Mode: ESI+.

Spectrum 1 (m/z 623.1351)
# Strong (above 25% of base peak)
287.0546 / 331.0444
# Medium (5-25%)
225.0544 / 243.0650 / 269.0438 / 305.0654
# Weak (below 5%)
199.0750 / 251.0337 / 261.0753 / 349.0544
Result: Unknown. Retention 23 s.

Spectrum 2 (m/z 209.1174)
# Strong (above 25% of base peak)
139.0389 [C7H7O3+] / 153.0546 [C8H9O3+] / 209.1171 [C12H17O3+ (precursor)]
# Medium (5-25%)
57.0706 [C4H9+] / 135.0441 [C8H7O2+]
# Weak (below 5%)
69.0705 / 79.0548 / 85.0652 / 93.0704 / 117.9597 / 121.0287 [C7H5O2+] / 150.0660 / 163.1115 / 191.1067
Result: The ion is C12H17O3+. Retention 267 s.

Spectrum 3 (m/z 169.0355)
# Strong (above 25% of base peak)
141.0406 [C4H5N4O2+] / 169.0355 [C5H5N4O3+ (precursor)]
# Medium (5-25%)
126.0299 [C4H4N3O2+] / 152.0090
# Weak (below 5%)
55.0299 / 70.0406 / 98.0353 [C3H4N3O+] / 99.0192 [C3H3N2O2+] / 123.0554 / 144.0401
Result: Level 2: Uric acid | C5H4N4O3 | [M+H]+ | O=c1[nH]c(=O)c2[nH]c(=O)[nH]c2[nH]1. Compound class: Organoheterocyclic compounds / Imidazopyrimidines. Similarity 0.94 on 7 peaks. Retention 24 s.

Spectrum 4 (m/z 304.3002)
# Strong (above 25% of base peak)
91.0547 [C7H7+] / 304.2997 [C21H38N+ (precursor)]
# Medium (5-25%)
58.0659 [C3H8N+] / 212.2371 [C14H30N+]
# Weak (below 5%)
76.9718 / 90.9773 / 94.9431 / 133.0782 / 205.8504 / 258.8808 / 265.3022
Result: [M]+ of C21H38N: Benzododecinium, CCCCCCCCCCCC[N+](C)(C)Cc1ccccc1, or an isomer much like it. Class: Benzene and substituted derivatives. Retention 310 s.
Structure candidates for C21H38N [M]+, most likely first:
- Benzododecinium, CCCCCCCCCCCC[N+](C)(C)Cc1ccccc1 (96%)
- other (4%)

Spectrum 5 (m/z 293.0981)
# Strong (above 25% of base peak)
132.0655 [C5H10NO3+] / 160.0603 [C6H10NO4+ from *CCN(CC(=O)O)CC(=O)O]
# Medium (5-25%)
114.0548 [C5H8NO2+] / 293.0978 [C10H17N2O8+ (precursor)]
# Weak (below 5%)
74.0606 / 76.9678 / 86.0606 [C4H8NO+] / 88.0397 [C3H6NO2+] / 247.0923 [C9H15N2O6+]
Result: [M+H]+, C10H16N2O8, O=C(O)CN(CCN(CC(=O)O)CC(=O)O)CC(=O)O, EDTA [level 2]. (Carboxylic acids and derivatives). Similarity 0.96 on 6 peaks. Retention 155 s.

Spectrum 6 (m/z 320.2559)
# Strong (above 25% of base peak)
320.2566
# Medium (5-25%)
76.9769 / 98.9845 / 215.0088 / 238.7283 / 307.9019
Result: No annotation. Retention 307 s.

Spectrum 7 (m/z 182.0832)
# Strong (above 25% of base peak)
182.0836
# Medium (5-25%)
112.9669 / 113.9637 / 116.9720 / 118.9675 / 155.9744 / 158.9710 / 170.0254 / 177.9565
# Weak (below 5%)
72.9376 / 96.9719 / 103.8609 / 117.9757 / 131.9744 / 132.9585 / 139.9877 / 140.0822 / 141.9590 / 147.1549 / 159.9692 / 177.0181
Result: No annotation. Retention 296 s.

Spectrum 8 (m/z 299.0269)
# Strong (above 25% of base peak)
148.0506 [C7H6N3O+] / 184.0062 [C7H6NO3S+] / 299.0265 [C10H11N4O3S2+ (precursor)]
# Medium (5-25%)
65.0394 [C5H5+] / 93.0340 [C6H5O+] / 116.0281 [C3H6N3S+] / 120.0447 [C7H6NO+] / 136.0395 [C7H6NO2+] / 138.0554 [C7H8NO2+]
# Weak (below 5%)
108.0450 / 112.9868 / 115.0203 / 162.1771 / 207.7692
Result: C10H11N4O3S2+; most likely C10H10N4O3S2 as [M+H]+. No structure assigned. Class: Benzene and substituted derivatives. Retention 153 s.
Structure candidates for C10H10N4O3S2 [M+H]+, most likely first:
- Cc1nnc(NS(=O)(=O)c2ccc(NC=O)cc2)s1 (in silico) (22%)
- other (78%)

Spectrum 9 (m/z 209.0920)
# Strong (above 25% of base peak)
94.0655 [C6H8N+ from *c1ccccc1N] / 136.0757 [C8H10NO+ from *CC(=O)c1ccccc1N] / 146.0598 [C9H8NO+] / 174.0550 [C10H8NO2+] / 192.0654 [C10H10NO3+]
# Medium (5-25%)
74.0244 [C2H4NO2+] / 99.0083 [C4H3O3+] / 118.0657 [C8H8N+] / 120.0448 [C7H6NO+ from *C(=O)c1ccccc1N] / 150.0547 [C8H8NO2+] / 163.0872 [C9H11N2O+] / 164.0707 [C9H10NO2+] / 209.0926 [C10H13N2O3+ (precursor)]
# Weak (below 5%)
60.9344 / 88.0398 [C3H6NO2+] / 150.0655
Result: [M+H]+, C10H12N2O3, Nc1ccccc1C(=O)CC(N)C(=O)O, Kynurenine [level 2]. Belongs to Organooxygen compounds. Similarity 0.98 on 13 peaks. Retention 30 s.

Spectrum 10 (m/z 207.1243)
# Strong (above 25% of base peak)
148.0867 [C8H10N3+] / 165.1133 [C8H13N4+] / 166.0974 [C8H12N3O+] / 207.1236 [C10H15N4O+ (precursor)]
# Medium (5-25%)
83.0609 [C4H7N2+] / 84.0448 [C4H6NO+] / 124.0871 [C6H10N3+]
# Weak (below 5%)
76.9443 / 112.8745 / 125.0711 [C6H9N2O+] / 161.0591 / 166.9024 / 184.9300
Result: The ion is C10H15N4O+. Retention 184 s.

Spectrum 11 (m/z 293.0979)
# Strong (above 25% of base peak)
132.0655 [C5H10NO3+] / 160.0603 [C6H10NO4+ from *CCN(CC(=O)O)CC(=O)O]
# Medium (5-25%)
86.0605 [C4H8NO+] / 88.0396 [C3H6NO2+] / 114.0552 [C5H8NO2+] / 293.0974 [C10H17N2O8+ (precursor)]
# Weak (below 5%)
74.0607 [C3H8NO+] / 102.0552 [C4H8NO2+] / 247.0926 [C9H15N2O6+]
Result: Putatively EDTA (C10H16N2O8, [M+H]+): O=C(O)CN(CCN(CC(=O)O)CC(=O)O)CC(=O)O. Class: Organic acids and derivatives / Carboxylic acids and derivatives. Retention 108 s.

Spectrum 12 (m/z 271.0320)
# Strong (above 25% of base peak)
108.0447 [C6H6NO+] / 156.0113 [C6H6NO2S+ from *S(=O)(=O)c1ccc(N)cc1]
# Medium (5-25%)
92.0499 [C6H6N+ from *c1ccc(N)cc1] / 271.0318 [C9H11N4O2S2+ (precursor)]
# Weak (below 5%)
68.0502 [C4H6N+] / 110.0602 [C6H8NO+] / 116.0281 [C3H6N3S+]
Result: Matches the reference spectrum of sulfamethizole. Formula C9H10N4O2S2, ion [M+H]+, structure Cc1nnc(NS(=O)(=O)c2ccc(N)cc2)s1. (Benzenoids > Benzene and substituted derivatives). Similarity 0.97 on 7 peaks. Retention 137 s.

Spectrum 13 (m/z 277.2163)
# Strong (above 25% of base peak)
93.0705 [C7H9+] / 107.0856 [C8H11+] / 121.1012 [C9H13+] / 135.1168 [C10H15+] / 277.2162 [C18H29O2+ (precursor)]
# Medium (5-25%)
67.0549 [C5H7+] / 69.0705 [C5H9+] / 76.9675 / 79.0549 [C6H7+] / 81.0704 [C6H9+] / 91.0547 [C7H7+] / 95.0861 [C7H11+] / 97.0651 [C6H9O+] / 105.0701 [C8H9+] / 109.1012 [C8H13+] / 133.1014 [C10H13+] / 147.1165 [C11H15+] / 149.1328 [C11H17+] / 163.1484 [C12H19+] / 175.1477 [C13H19+] / 195.1382 [C12H19O2+] / 245.0342 / 259.2057 [C18H27O+]
# Weak (below 5%)
53.9362 / 83.0492 [C5H7O+]
Result: The ion is C18H29O2+. Class: Fatty Acyls. Retention 311 s.

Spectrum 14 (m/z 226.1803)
# Strong (above 25% of base peak)
81.0704 [C6H9+] / 163.1479 [C12H19+] / 180.1745 [C12H22N+] / 226.1799 [C13H24NO2+ (precursor)]
# Medium (5-25%)
55.0550 [C4H7+] / 57.0706 [C4H9+] / 67.0549 [C5H7+] / 69.0706 [C5H9+] / 83.0860 [C6H11+] / 93.0703 [C7H9+] / 95.0859 [C7H11+] / 97.0652 [C6H9O+] / 97.1015 [C7H13+] / 100.0761 [C5H10NO+] / 107.0859 [C8H11+] / 111.0806 [C7H11O+] / 121.1013 [C9H13+] / 124.1122 [C8H14N+] / 138.1278 [C9H16N+] / 173.1323 / 181.1584 [C12H21O+] / 198.1849 / 208.1693
# Weak (below 5%)
71.0861 [C5H11+] / 110.0967 [C7H12N+] / 114.0916 [C6H12NO+] / 131.0855 / 190.1590
Result: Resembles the [M+H-H2O]+ spectrum of FA 13:1;O2 (m/z 227.1642); the precursor differs by +HN -O. 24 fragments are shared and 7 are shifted. That gives C13H24NO2+. Likely change: O replaced by NH (such as acid to amide). The link is tentative. Retention 226 s.

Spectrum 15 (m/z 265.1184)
# Strong (above 25% of base peak)
130.0500 [C5H8NO3+ from *C(CCC(N)=O)C(=O)O]
# Medium (5-25%)
84.0450 [C4H6NO+] / 91.0551 [C7H7+ benzyl/tropylium] / 129.0661 [C5H9N2O2+] / 136.0760 [C8H10NO+ from *NC(=O)Cc1ccccc1] / 147.0768 [C5H11N2O3+ from *NC(CCC(N)=O)C(=O)O]
# Weak (below 5%)
68.8939 / 69.1033 / 86.9074 / 104.9184 / 136.8415
Result: C13H16N2O4, seen as [M+H]+. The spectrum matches Phenylacetylglutamine, NC(=O)CCC(NC(=O)Cc1ccccc1)C(=O)O (MSI level 2). Belongs to Organic acids and derivatives / Carboxylic acids and derivatives. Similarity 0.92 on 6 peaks. Retention 99 s.

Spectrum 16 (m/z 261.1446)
# Strong (above 25% of base peak)
84.0449 [C4H6NO+] / 86.0969 [C5H12N+] / 132.1019 [C6H14NO2+]
# Medium (5-25%)
76.9822 / 130.0502 [C5H8NO3+] / 198.1132 [C10H16NO3+] / 244.1193 [C11H18NO5+] / 261.1473 [C11H21N2O5+ (precursor)]
# Weak (below 5%)
51.0026 / 82.0389 / 91.9039
Result: [M+H]+ of gamma-Glutamylleucine (C11H20N2O5); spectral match. CC(C)CC(NC(=O)CCC(N)C(=O)O)C(=O)O Stereochemistry is not determined. Belongs to Organic acids and derivatives > Carboxylic acids and derivatives. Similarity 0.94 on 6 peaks. Retention 55 s.

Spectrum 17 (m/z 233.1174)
# Strong (above 25% of base peak)
149.0597 [C9H9O2+] / 205.1221 [C13H17O2+]
# Medium (5-25%)
69.0343 [C4H5O+] / 121.0286 [C7H5O2+] / 233.1173 [C14H17O3+ (precursor)]
# Weak (below 5%)
177.0914
Result: The ion is C14H17O3+. Class: Organooxygen compounds. Retention 238 s.

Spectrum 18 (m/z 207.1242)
# Strong (above 25% of base peak)
115.9643 / 148.0864 [C8H10N3+] / 165.1133 [C8H13N4+] / 166.0971 [C8H12N3O+] / 207.1241 [C10H15N4O+ (precursor)]
# Medium (5-25%)
83.0608 [C4H7N2+] / 84.0449 [C4H6NO+] / 124.0871 [C6H10N3+] / 133.9747 / 147.0803 / 184.0014
# Weak (below 5%)
92.1069 / 107.0860 / 114.0088 / 119.0855 / 161.0959 / 190.0982
Result: The ion is C10H15N4O+. Retention 263 s.

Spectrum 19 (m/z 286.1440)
# Strong (above 25% of base peak)
201.0545 [C12H9O3+ from *C(=O)C=CC=Cc1ccc2c(c1)OCO2] / 286.1434 [C17H20NO3+ (precursor)]
# Medium (5-25%)
112.0760 [C6H10NO+ from *C(=O)N1CCCCC1] / 135.0440 [C8H7O2+] / 171.0446 [C11H7O2+]
# Weak (below 5%)
51.9053 / 69.0706 / 76.9516 / 80.9480 / 115.0546 [C9H7+] / 258.9227
Result: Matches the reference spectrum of Piperine. Formula C17H19NO3, ion [M+H]+, structure O=C(C=CC=Cc1ccc2c(c1)OCO2)N1CCCCC1. Compound class: Alkaloids and derivatives. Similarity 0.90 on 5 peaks. Retention 273 s.

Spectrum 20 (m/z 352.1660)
# Strong (above 25% of base peak)
120.0810 [C8H10N+ phenylalanine immonium] / 188.0706 [C11H10NO2+ from *C(Cc1c[nH]c2ccccc12)C(=O)O] / 205.0971 [C11H13N2O2+ from *NC(Cc1c[nH]c2ccccc12)C(=O)O]
# Medium (5-25%)
146.0603 [C9H8NO+] / 175.0872 [C10H11N2O+] / 352.1650 [C20H22N3O3+ (precursor)]
# Weak (below 5%)
76.9600 / 76.9658 / 130.1294 / 273.3027 / 306.1573 / 307.8361
Result: Level 2: H-phe-trp-oh | C20H21N3O3 | [M+H]+ | NC(Cc1ccccc1)C(=O)NC(Cc1c[nH]c2ccccc12)C(=O)O. (Organic acids and derivatives / Carboxylic acids and derivatives). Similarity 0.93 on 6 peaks. Retention 167 s.

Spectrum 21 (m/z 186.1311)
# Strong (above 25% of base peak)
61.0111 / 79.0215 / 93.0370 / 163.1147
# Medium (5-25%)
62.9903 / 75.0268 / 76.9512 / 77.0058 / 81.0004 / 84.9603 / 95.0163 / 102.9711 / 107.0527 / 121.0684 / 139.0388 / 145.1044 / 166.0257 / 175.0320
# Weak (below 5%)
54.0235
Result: Unknown. Retention 186 s.

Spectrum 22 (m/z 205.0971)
# Strong (above 25% of base peak)
146.0599 [C9H8NO+] / 188.0705 [C11H10NO2+]
# Medium (5-25%)
118.0652 [C8H8N+] / 132.0807 [C9H10N+] / 144.0807 [C10H10N+] / 159.0916 [C10H11N2+]
# Weak (below 5%)
170.0597 [C11H8NO+]
Result: Tryptophan, C11H12N2O2, [M+H]+, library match (level 2). SMILES NC(Cc1c[nH]c2ccccc12)C(=O)O Ambiguous: O=C(O)CNCc1c[nH]c2ccccc12 fits too. (Indoles and derivatives). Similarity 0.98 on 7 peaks. Retention 47 s.

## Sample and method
Sample origin: Homo sapiens
Instrument: Q Exactive
Study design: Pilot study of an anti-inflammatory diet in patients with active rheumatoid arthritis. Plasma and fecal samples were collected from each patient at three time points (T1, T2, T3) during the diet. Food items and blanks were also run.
This injection: time: visit T2; treatment: anti-inflammatory diet; clinical group: rheumatoid arthritis; method: C18 reverse phase, ESI positive, Q Exactive; material: blood plasma; extract: methanol-water (1:1)
Study: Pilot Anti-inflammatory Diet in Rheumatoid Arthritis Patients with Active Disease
Keywords: rheumatoid arthritis, diet
